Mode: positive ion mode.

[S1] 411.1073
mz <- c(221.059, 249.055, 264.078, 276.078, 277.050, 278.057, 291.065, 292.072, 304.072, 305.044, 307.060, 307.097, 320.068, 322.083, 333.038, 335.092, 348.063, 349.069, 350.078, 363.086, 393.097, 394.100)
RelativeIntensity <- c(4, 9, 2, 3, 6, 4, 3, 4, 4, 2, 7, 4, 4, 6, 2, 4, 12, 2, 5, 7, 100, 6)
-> Likely formula C22H18O8 ([M+H]+, ion C22H19O8+). Class: Arylnaphthalene lignans. Energy setting: 27.5.
Assigned peaks: 221.059: C15H9O2+ | 249.055: C16H9O3+ | 277.050: C17H9O4+ | 307.060: C18H11O5+ | 335.092: C20H15O5+ (C2H4O3 lost) | 348.063: C20H12O6+• | 363.086: C21H15O6+ (CH4O2 lost) | 393.097: C22H17O7+ (H2O lost)

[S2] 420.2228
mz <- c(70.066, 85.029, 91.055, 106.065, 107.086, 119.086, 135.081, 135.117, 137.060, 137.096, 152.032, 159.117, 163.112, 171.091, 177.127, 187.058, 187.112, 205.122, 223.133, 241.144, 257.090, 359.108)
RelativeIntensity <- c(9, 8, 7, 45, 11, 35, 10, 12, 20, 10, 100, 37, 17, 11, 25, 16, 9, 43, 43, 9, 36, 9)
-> The ion is C19H34NO9+. Energy setting: 27.5.
Assigned peaks: 85.029: C4H5O2+ | 91.055: C7H7+ | 107.086: C8H11+ | 119.086: C9H11+ | 135.081: C9H11O+ | 135.117: C10H15+ | 137.060: C8H9O2+ | 137.096: C9H13O+ | 159.117: C12H15+ | 163.112: C11H15O+ | 177.127: C12H17O+ | 187.112: C13H15O+ | 205.122: C13H17O2+ | 223.133: C13H19O3+ | 241.144: C13H21O4+ | 257.090: C11H15NO6+•

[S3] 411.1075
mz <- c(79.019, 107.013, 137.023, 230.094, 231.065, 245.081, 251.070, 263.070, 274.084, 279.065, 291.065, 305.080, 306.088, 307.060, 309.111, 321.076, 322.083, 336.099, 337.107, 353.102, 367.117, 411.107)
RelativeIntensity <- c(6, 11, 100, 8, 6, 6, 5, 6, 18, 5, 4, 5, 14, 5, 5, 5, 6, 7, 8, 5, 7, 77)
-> Likely formula C22H18O8 ([M+H]+, ion C22H19O8+). Energy setting: 27.5.
Assigned peaks: 79.019: C5H3O+ | 137.023: C7H5O3+ | 231.065: C13H11O4+ | 245.081: C14H13O4+ | 251.070: C16H11O3+ | 263.070: C17H11O3+ | 274.084: C15H14O5+• | 279.065: C17H11O4+ | 291.065: C18H11O4+ | 306.088: C19H14O4+• | 307.060: C18H11O5+ | 321.076: C19H13O5+ (C3H6O3 lost) | 337.107: C20H17O5+ (C2H2O3 lost) | 353.102: C20H17O6+ (C2H2O2 lost) | 367.117: C21H19O6+ (CO2 lost) | 411.107: C22H19O8+ (precursor)

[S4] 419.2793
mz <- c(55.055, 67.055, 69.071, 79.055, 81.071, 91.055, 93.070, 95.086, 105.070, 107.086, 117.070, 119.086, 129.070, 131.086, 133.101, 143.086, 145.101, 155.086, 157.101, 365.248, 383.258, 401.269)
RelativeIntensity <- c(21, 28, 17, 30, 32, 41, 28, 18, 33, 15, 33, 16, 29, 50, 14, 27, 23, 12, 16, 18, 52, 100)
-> The ion is C25H39O5+. Energy setting: 27.5.
Assigned peaks: 55.055: C4H7+ | 67.055: C5H7+ | 69.071: C5H9+ | 79.055: C6H7+ | 81.071: C6H9+ | 91.055: C7H7+ | 93.070: C7H9+ | 95.086: C7H11+ | 105.070: C8H9+ | 107.086: C8H11+ | 117.070: C9H9+ | 119.086: C9H11+ | 129.070: C10H9+ | 131.086: C10H11+ | 133.101: C10H13+ | 143.086: C11H11+ | 145.101: C11H13+ | 155.086: C12H11+ | 157.101: C12H13+ | 365.248: C25H33O2+ (3 H2O lost) | 383.258: C25H35O3+ (2 H2O lost) | 401.269: C25H37O4+ (H2O lost)

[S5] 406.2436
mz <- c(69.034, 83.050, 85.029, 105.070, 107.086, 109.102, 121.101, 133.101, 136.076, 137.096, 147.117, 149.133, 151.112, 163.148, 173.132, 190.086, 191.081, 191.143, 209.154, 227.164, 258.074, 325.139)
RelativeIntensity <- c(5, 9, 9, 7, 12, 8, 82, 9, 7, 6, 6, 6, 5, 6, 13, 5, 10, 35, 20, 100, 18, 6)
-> Likely formula C19H32O8 ([M+NH4]+, ion C19H36NO8+). Energy setting: 27.5.
Assigned peaks: 69.034: C4H5O+ | 83.050: C5H7O+ | 85.029: C4H5O2+ | 105.070: C8H9+ | 107.086: C8H11+ | 109.102: C8H13+ | 121.101: C9H13+ | 133.101: C10H13+ | 137.096: C9H13O+ | 147.117: C11H15+ | 149.133: C11H17+ | 151.112: C10H15O+ | 163.148: C12H19+ | 173.132: C13H17+ | 190.086: C11H12NO2+ | 191.143: C13H19O+ | 209.154: C13H21O2+ | 227.164: C13H23O3+

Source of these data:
Species named by the depositors: Rostellularia procumbens
Instrument: Q Exactive
Study: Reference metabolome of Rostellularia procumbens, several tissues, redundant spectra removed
